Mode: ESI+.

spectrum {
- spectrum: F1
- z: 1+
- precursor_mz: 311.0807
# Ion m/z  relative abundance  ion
156.0766  100  C6H10N3O2+
156.0115  40  C6H6NO2S+
108.0443  35  C6H6NO+
92.0500  19  C6H6N+
311.0790  19  precursor
218.0237  12  C6H8N3O4S+ loss of C6H7N
245.1037  11  C12H13N4O2+ loss of H2O2S
154.0597  11  C6H8N3O2+
155.0690  7
173.0573  6  C6H9N2O4+
}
[M+H]+ of Sulfadimethoxine (C12H14N4O4S); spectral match. n1c(NS(=O)(=O)c2ccc(N)cc2)cc(OC)nc1OC The isomer Sulfadoxine (COc1ncnc(NS(=O)(=O)c2ccc(N)cc2)c1OC) fits about as well. It comes off at 4.4 min.

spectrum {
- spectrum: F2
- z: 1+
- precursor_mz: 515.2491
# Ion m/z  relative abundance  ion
133.1006  100  C10H13+
191.1428  88  C13H19O+
137.0951  74  C9H13O+
149.1314  26  C11H17+
135.0807  23  C9H11O+
127.0388  19
192.1444  15
145.0482  12  C6H9O4+
173.1318  10  C13H17+
103.0390  9
}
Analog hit: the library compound | CC1=C(C=CC(C)OC2OC(CO)C(O)C(O)C2OC2OCC(O)(CO)C2O)C(C)(C)CC(=O)C1 | [M+H]+ | delta +12.0000 | +C. That gives C25H38O11 ([M+H]+). The link is tentative. It comes off at 4.3 min.

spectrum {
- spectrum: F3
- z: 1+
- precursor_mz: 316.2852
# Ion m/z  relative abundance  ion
280.2641  100  C18H34NO+ loss of 2 H2O
298.2737  42  C18H36NO2+ loss of H2O
316.2846  32  precursor
95.0855  27  C7H11+
149.0590  27
262.2532  20  C18H32N+ loss of 3 H2O
250.2564  18
281.2693  11
109.1005  11  C8H13+
79.0559  10  C6H7+
}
Ion C18H38NO3+, likely [M+H]+ of C18H37NO3; structure open. It comes off at 6.1 min.

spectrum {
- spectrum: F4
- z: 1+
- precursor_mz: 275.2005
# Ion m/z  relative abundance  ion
133.1013  100  C10H13+
105.0700  100  C8H9+
119.0847  62  C9H11+
91.0546  58  C7H7+
275.1998  41  precursor
131.0855  41  C10H11+
147.1174  41  C11H15+
117.0705  34  C9H9+
145.0999  29  C11H13+
159.1180  19  C12H15+
}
Ion formula C18H27O2+; adduct and structure open. It comes off at 5.0 min.

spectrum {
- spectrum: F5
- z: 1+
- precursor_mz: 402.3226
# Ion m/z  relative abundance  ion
146.0811  100  C6H12NO3+
100.0763  49  C5H10NO+
402.3221  40  precursor
338.3046  28  C21H40NO2+ loss of CH2O2 + H2O
356.3130  23  C21H42NO3+ loss of CH2O2
384.3113  19  C22H42NO4+ loss of H2O
102.0901  12  C5H12NO+
366.3012  11  C22H40NO3+ loss of 2 H2O
339.3082  9
308.2971  9  C20H38NO+ loss of C2H6O4
}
Ion formula C22H44NO5+; adduct and structure open. It comes off at 6.5 min.

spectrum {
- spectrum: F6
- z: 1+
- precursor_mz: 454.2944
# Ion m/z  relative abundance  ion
313.2740  100  C19H37O3+
314.2781  23
282.2793  17  C18H36NO+
283.2837  4
}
LPE 16:0, C21H44NO7P, [M+H]+; lysophosphatidylethanolamine by its class-specific fragments. Branching and the place of the chain on the backbone are not determined. It comes off at 7.0 min.

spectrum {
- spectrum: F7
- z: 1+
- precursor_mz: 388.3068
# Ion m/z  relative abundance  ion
132.0660  100  C5H10NO3+
388.3066  35  precursor
324.2916  32  C20H38NO2+ loss of CH2O2 + H2O
86.0602  29  C4H8NO+
342.3018  22  C20H40NO3+ loss of CH2O2
370.2970  18  C21H40NO4+ loss of H2O
352.2869  13  C21H38NO3+ loss of 2 H2O
294.2794  12  C19H36NO+ loss of C2H6O4
306.2789  11  C20H36NO+ loss of CH6O4
95.0862  10  C7H11+
}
Ion C21H42NO5+, likely [M+H]+ of C21H41NO5; structure open. It comes off at 6.3 min.

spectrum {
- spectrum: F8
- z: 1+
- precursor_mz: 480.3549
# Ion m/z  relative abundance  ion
206.1026  100  C8H16NO5+
462.3438  80  C24H48NO7+ loss of H2O
444.3332  40  C24H46NO6+ loss of 2 H2O
480.3549  26  precursor
342.3011  23  C20H40NO3+
324.2906  23
463.3479  23
204.0869  21  C8H14NO5+
426.3233  21  C24H44NO5+ loss of 3 H2O
445.3372  14
}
Ion C24H50NO8+, likely [M+H]+ of C24H49NO8; structure open. It comes off at 6.2 min.

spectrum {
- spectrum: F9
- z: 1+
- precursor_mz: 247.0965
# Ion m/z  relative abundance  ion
175.0388  100  C10H7O3+ loss of C4H8O
176.0497  30
231.1036  29
229.0858  19  C14H13O3+ loss of H2O
147.0432  14  C9H7O2+
247.0954  13  precursor
119.0496  11  C8H7O+
232.1128  8
148.0537  7
133.0659  7  C9H9O+
}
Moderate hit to Marmesin, CC(C)(O)C1Cc2cc3ccc(=O)oc3cc2O1; C14H14O4 as [M+H]+. The formula is firmer than the structure. It comes off at 4.4 min.

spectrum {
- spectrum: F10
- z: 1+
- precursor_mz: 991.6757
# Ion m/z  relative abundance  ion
496.3419  100
497.3461  31
184.0741  17
991.6744  14  precursor
553.3533  13
104.1084  10  C5H14NO+
463.2655  10
518.3268  8
478.3306  5
554.3513  5
}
Ion formula C48H101N2O14P2+; adduct and structure open. Likely class: Glycerophospholipids. It comes off at 7.1 min.

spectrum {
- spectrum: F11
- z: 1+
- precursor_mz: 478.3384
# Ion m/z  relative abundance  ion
316.2852  100  C18H38NO3+
280.2637  29  C18H34NO+
298.2742  29  C18H36NO2+
478.3372  23  precursor
317.2869  19
206.1035  14  C8H16NO5+
340.2866  10  C20H38NO3+
460.3294  10  C24H46NO7+ loss of H2O
442.3188  9  C24H44NO6+ loss of 2 H2O
204.0867  8  C8H14NO5+
}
Ion C24H48NO8+, likely [M+H]+ of C24H47NO8; structure open. It comes off at 5.9 min.

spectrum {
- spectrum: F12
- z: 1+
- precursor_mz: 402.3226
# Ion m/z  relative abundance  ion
146.0805  100  C6H12NO3+
100.0757  41  C5H10NO+
402.3213  39  precursor
338.3058  29  C21H40NO2+ loss of CH2O2 + H2O
356.3185  29  C21H42NO3+ loss of CH2O2
384.3096  19  C22H42NO4+ loss of H2O
320.2954  15  C21H38NO+ loss of CH6O4
366.3035  12  C22H40NO3+ loss of 2 H2O
102.0919  11  C5H12NO+
116.0706  10  C5H10NO2+
}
Ion formula C22H44NO5+; adduct and structure open. It comes off at 6.4 min.

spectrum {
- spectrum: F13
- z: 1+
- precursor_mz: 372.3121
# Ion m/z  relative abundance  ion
354.3016  100  C21H40NO3+ loss of H2O
308.2948  97  C20H38NO+ loss of CH2O2 + H2O
280.3002  94  C19H38N+ loss of C2H4O4
132.0651  92  C5H10NO3+
116.0710  56  C5H10NO2+
278.2864  46  C19H36N+ loss of C2H6O4
326.3043  44  C20H40NO2+ loss of CH2O2
324.2898  41  C20H38NO2+ loss of CH4O2
86.0609  38  C4H8NO+
372.3120  32  precursor
}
Ion formula C21H42NO4+; adduct and structure open. It comes off at 6.6 min.

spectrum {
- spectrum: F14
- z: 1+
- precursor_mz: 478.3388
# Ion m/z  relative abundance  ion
206.1022  100  C8H16NO5+
460.3276  99  C24H46NO7+ loss of H2O
442.3174  48  C24H44NO6+ loss of 2 H2O
478.3392  31  precursor
461.3324  30
340.2858  28  C20H38NO3+
204.0870  25  C8H14NO5+
424.3069  20  C24H42NO5+ loss of 3 H2O
322.2745  17
443.3217  17
}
Ion C24H48NO8+, likely [M+H]+ of C24H47NO8; structure open. It comes off at 5.9 min.

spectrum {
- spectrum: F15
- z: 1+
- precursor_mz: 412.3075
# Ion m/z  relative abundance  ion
158.0813  100  C7H12NO3+
366.3022  64  C22H40NO3+ loss of CH2O2
412.3096  53  precursor
114.0552  25  C5H8NO2+
112.0763  19  C6H10NO+
367.3053  18
170.0807  18  C8H12NO3+
394.2942  18  C23H40NO4+ loss of H2O
156.0664  16  C7H10NO3+
350.2704  9  C21H36NO3+ loss of C2H6O2
}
Best formula C23H41NO5 as [M+H]+; not identified further. It comes off at 7.0 min.

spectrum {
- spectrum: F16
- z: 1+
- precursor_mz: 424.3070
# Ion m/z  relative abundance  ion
424.3074  100  precursor
124.0393  71  C6H6NO2+
125.0428  5
408.3127  5
140.0353  4  C6H6NO3+
112.0389  3  C5H6NO2+
}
Ion formula C24H42NO5+; adduct and structure open. It comes off at 6.9 min.

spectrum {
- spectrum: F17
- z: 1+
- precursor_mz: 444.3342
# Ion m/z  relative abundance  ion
426.3220  100  C24H44NO5+ loss of H2O
168.0641  35  C8H10NO3+
424.3085  35
186.0758  31  C8H12NO4+
144.0663  28  C6H10NO3+
158.0831  27  C7H12NO3+
427.3289  26
170.0824  26  C8H12NO3+
408.3127  25  C24H42NO4+ loss of 2 H2O
380.3199  19  C23H42NO3+ loss of CH2O2 + H2O
}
Ion formula C24H46NO6+; adduct and structure open. It comes off at 6.8 min.

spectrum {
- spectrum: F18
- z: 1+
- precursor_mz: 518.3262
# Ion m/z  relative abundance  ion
184.0734  100  C5H15NO4P+
518.3252  26  precursor
104.1075  18  C5H14NO+
185.0771  6
125.0000  6  C2H6O4P+
500.3141  5  C26H47NO6P+ loss of H2O
}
Fragments are those of a lysophosphatidylcholine. Mass fits LPC 18:3, C26H48NO7P, as [M+H]+. The chain is known only by its carbons and double bonds. It comes off at 6.5 min.

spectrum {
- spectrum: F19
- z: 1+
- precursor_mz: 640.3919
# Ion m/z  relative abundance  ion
460.3280  100  C24H46NO7+
640.3918  79  precursor
206.1028  62  C8H16NO5+
622.3813  61  C30H56NO12+ loss of H2O
442.3185  36  C24H44NO6+
461.3318  30
478.3399  27  C24H48NO8+
623.3823  21
340.2827  13  C20H38NO3+
443.3236  13
}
Ion C30H58NO13+, likely [M+H]+ of C30H57NO13; structure open. It comes off at 5.7 min.
Ranked candidates for C30H57NO13 [M+H]+: CCCCCCCCCCCCC(O)C=CC(O)C(N)C(O)C1OC(CO)C(OC2OC(CO)C(O)C(O)C2O)C(O)C1O: 0.08 | CCCCCCCCCCCCCC=CC(O)C(N)C(O)C1(CO)OC(OC2C(CO)OC(O)C(O)C2O)C(O)C(O)C1O: 0.06 | something else: 0.86

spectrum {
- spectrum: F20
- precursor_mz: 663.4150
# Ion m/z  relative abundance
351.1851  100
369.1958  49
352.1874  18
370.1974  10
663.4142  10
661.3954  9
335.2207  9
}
Not annotated. It comes off at 6.1 min.

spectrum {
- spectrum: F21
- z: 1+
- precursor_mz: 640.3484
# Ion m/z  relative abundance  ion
337.2752  100  C21H37O3+
188.0923  43  C8H14NO4+
556.3054  39  C28H47NO8P+ loss of CH8O4
338.2761  23
557.3080  16
538.2950  13
140.0701  10  C7H10NO2+
152.0707  10  C8H10NO2+
122.0593  10  C7H8NO+
206.1028  10  C8H16NO5+
}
Ion C29H55NO12P+, likely [M+H]+ of C29H54NO12P; structure open. It comes off at 6.7 min.
Ranked candidates for C29H54NO12P [M+H]+: CCCCCC=CCC=CCCCCCCCC(=O)OCC(O)COP(=O)(O)OCCNCC1(O)OCC(O)C(O)C1O: 0.44 | CCCCCC=CCC=CCCCCCCCC(=O)OC(CO)COP(=O)(O)OCCNCC1(O)OCC(O)C(O)C1O: 0.27 | Hexosyl LPE 18:2, CCCCCC=CCC=CCCCCCCCC(=O)OC(CO)COP(=O)(O)OCCNC1OC(CO)C(O)C(O)C1O: 0.06 | something else: 0.23

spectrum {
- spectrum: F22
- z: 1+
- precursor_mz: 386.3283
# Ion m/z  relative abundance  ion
368.3161  100  C22H42NO3+ loss of H2O
130.0865  71  C6H12NO2+
112.0758  31  C6H10NO+
369.3183  22
114.0921  22  C6H12NO+
132.0662  22  C5H10NO3+
350.3064  21  C22H40NO2+ loss of 2 H2O
126.0931  9  C7H12NO+
320.2976  8  C21H38NO+ loss of CH6O3
351.3121  8
}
Ion formula C22H44NO4+; adduct and structure open. It comes off at 6.5 min.

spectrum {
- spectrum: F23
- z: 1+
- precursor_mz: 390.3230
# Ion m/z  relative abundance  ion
132.0658  100  C5H10NO3+
390.3236  33  precursor
86.0606  31  C4H8NO+
326.3055  29  C20H40NO2+ loss of CH2O2 + H2O
372.3135  21  C21H42NO4+ loss of H2O
354.3013  20  C21H40NO3+ loss of 2 H2O
344.3173  19  C20H42NO3+ loss of CH2O2
296.2944  17  C19H38NO+ loss of C2H6O4
308.2948  16  C20H38NO+ loss of CH6O4
282.2794  15  C18H36NO+
}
Ion C21H44NO5+, likely [M+H]+ of C21H43NO5; structure open. It comes off at 6.6 min.
Ranked candidates for C21H43NO5 [M+H]+: CCCCCCCCCCCCCCC(O)C(O)C(CO)NC(C)C(=O)O (in silico): 0.18 | something else: 0.82

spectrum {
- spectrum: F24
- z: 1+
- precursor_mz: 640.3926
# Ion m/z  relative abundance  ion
460.3280  100  C24H46NO7+
640.3924  78  precursor
622.3826  67  C30H56NO12+ loss of H2O
206.1029  52  C8H16NO5+
442.3175  33  C24H44NO6+
478.3389  30  C24H48NO8+
461.3310  28
623.3876  19
604.3699  15  C30H54NO11+ loss of 2 H2O
424.3068  15
}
Ion C30H58NO13+, likely [M+H]+ of C30H57NO13; structure open. It comes off at 5.8 min.
Ranked candidates for C30H57NO13 [M+H]+: CCCCCCCCCCCCC(O)C=CC(O)C(N)C(O)C1OC(CO)C(OC2OC(CO)C(O)C(O)C2O)C(O)C1O: 0.08 | CCCCCCCCCCCCCC=CC(O)C(N)C(O)C1(CO)OC(OC2C(CO)OC(O)C(O)C2O)C(O)C(O)C1O: 0.06 | something else: 0.86

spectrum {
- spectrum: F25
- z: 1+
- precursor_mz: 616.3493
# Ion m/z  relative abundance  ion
313.2745  100  C19H37O3+
314.2790  20
220.0377  8
188.0925  6  C8H14NO4+
}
Ion formula C27H55NO12P+; adduct and structure open. Likely class: Glycerophospholipids. It comes off at 6.7 min.

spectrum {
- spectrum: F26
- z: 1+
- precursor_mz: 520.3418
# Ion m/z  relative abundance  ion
184.0734  100  C5H15NO4P+
520.3414  30  precursor
104.1075  20  C5H14NO+
185.0769  7
502.3310  6  C26H49NO6P+ loss of H2O
125.0002  5  C2H6O4P+
258.1103  4
}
lysophosphatidylcholine; LPC 18:2; C26H50NO7P; [M+H]+. Double-bond position and branching are not determined. It comes off at 6.8 min.

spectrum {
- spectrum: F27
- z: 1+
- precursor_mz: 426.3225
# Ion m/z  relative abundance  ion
408.3120  100  C24H42NO4+ loss of H2O
424.3072  48
409.3133  26
144.0650  24  C6H10NO3+
380.3153  21  C23H42NO3+ loss of CH2O2
142.0496  18  C6H8NO3+
168.0657  15  C8H10NO3+
124.0392  14  C6H6NO2+
390.2999  14  C24H40NO3+ loss of 2 H2O
360.2888  14  C23H38NO2+ loss of CH6O3
}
Ion formula probably C24H44NO5+. It comes off at 6.9 min.

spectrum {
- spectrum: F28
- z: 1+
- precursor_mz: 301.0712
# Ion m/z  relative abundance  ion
301.0710  100  precursor
231.0647  89  C13H11O4+ loss of C3H2O2
167.0343  32  C8H7O4+
203.0699  23  C12H11O3+ loss of C4H2O3
245.0814  21  C14H13O4+ loss of C2O2
259.0594  10  C14H11O5+ loss of C2H2O
232.0690  10
217.0877  9  C13H13O3+ loss of C3O3
161.0226  8  C9H5O3+
273.0750  8  C15H13O5+ loss of CO
}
Ion formula C16H13O6+; adduct and structure open. It comes off at 5.3 min.

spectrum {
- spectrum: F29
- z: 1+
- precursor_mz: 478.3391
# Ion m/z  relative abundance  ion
206.1026  100  C8H16NO5+
460.3284  84  C24H46NO7+ loss of H2O
442.3177  45  C24H44NO6+ loss of 2 H2O
478.3392  30  precursor
204.0868  28  C8H14NO5+
340.2847  27  C20H38NO3+
461.3318  25
424.3076  19  C24H42NO5+ loss of 3 H2O
322.2749  16
443.3215  15
}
Ion C24H48NO8+, likely [M+H]+ of C24H47NO8; structure open. It comes off at 6.0 min.

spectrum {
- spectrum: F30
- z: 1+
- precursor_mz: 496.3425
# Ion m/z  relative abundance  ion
184.0738  100
496.3426  22  precursor
104.1076  22  C5H14NO+
125.0000  7  C2H6O4P+
185.0771  7
313.2750  6  C19H37O3+
478.3315  5  C24H49NO6P+ loss of H2O
86.0973  4  C5H12N+
}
Level 3: LPC 16:0 | C24H50NO7P | [M+H]+. The spectrum gives chain length, not branching or attachment site. It comes off at 7.0 min.

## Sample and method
Source given for the study: food metagenome
Mass spectrometer: maXis
Method: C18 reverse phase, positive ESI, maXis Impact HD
Material: food
Project: GFOP - Food - Plate1-26;28
Keywords: Food, Global FoodOmics, GFOP, Beverage
Repository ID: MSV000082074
